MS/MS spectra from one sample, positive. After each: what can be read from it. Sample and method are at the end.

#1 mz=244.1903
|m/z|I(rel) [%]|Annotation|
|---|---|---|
|55.0578|49||
|81.0699|36|C6H9+|
|83.0855|32|C6H11+|
|95.0852|31|C7H11+|
|163.1477|56|C12H19+ (loss of CH7NO3)|
|180.1743|100|C12H22N+ (loss of CH2O2 + H2O)|
|181.1584|34|C12H21O+ (loss of CH5NO2)|
|198.1828|37||
|208.1685|90|C13H22NO+ (loss of 2 H2O)|
|226.1772|54||
-> C13H26NO3+; most likely C13H25NO3 as [M+H]+. No structure assigned. Likely class: Fatty Acyls. Eluted at 19.5 min.
Possible structures for C13H25NO3 [M+H]+ (probability): 0.21 13-amino-13-oxotridecanoic acid, NC(=O)CCCCCCCCCCCC(=O)O (in silico) | 0.79 none of these

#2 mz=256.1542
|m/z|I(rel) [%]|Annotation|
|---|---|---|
|69.0709|17|C5H9+|
|72.9392|7||
|80.0469|7||
|97.0654|32|C6H9O+|
|142.0830|12||
|154.0860|100|C8H12NO2+|
|165.0656|23||
|168.1027|57|C9H14NO2+ (loss of C4H8O2)|
|182.1186|11|C10H16NO2+ (loss of C3H6O2)|
|210.1492|75|C12H20NO2+ (loss of CH2O2)|
-> C13H22NO4+; most likely C13H21NO4 as [M+H]+. No structure assigned. Eluted at 19.7 min.

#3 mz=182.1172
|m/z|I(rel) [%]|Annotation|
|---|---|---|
|68.0528|26||
|69.0718|8||
|78.0378|10||
|80.0507|100|C5H6N+|
|93.0589|7||
|94.0667|36||
|126.0559|10|C6H8NO2+ (loss of C4H8)|
|136.0760|5|C8H10NO+ (loss of C2H6O)|
|136.1109|27|C9H14N+ (loss of CH2O2)|
|182.1182|18|C10H16NO2+ (precursor)|
-> The ion is C10H16NO2+. Possibly formed in the source. Eluted at 19.4 min.

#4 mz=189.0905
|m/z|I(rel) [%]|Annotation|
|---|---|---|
|77.0387|7|C6H5+|
|91.0558|8||
|102.0480|5||
|115.0549|7|C9H7+ (loss of C3H6O2)|
|117.0636|4||
|127.0526|18||
|128.0616|100||
|129.0691|4||
|141.0685|4||
|143.0851|24|C11H11+ (loss of CH2O2)|
-> The ion is C12H13O2+. Eluted at 19.7 min.

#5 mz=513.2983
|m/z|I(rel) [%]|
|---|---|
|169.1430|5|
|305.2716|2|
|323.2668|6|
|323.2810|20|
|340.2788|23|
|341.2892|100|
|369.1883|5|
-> Unknown. Eluted at 19.5 min.

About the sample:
Source given for the study: vinegar
Mass spectrometer: Agilent 5977B,  TripleTOF5600
Sample: material: commercial vinegar
Dataset: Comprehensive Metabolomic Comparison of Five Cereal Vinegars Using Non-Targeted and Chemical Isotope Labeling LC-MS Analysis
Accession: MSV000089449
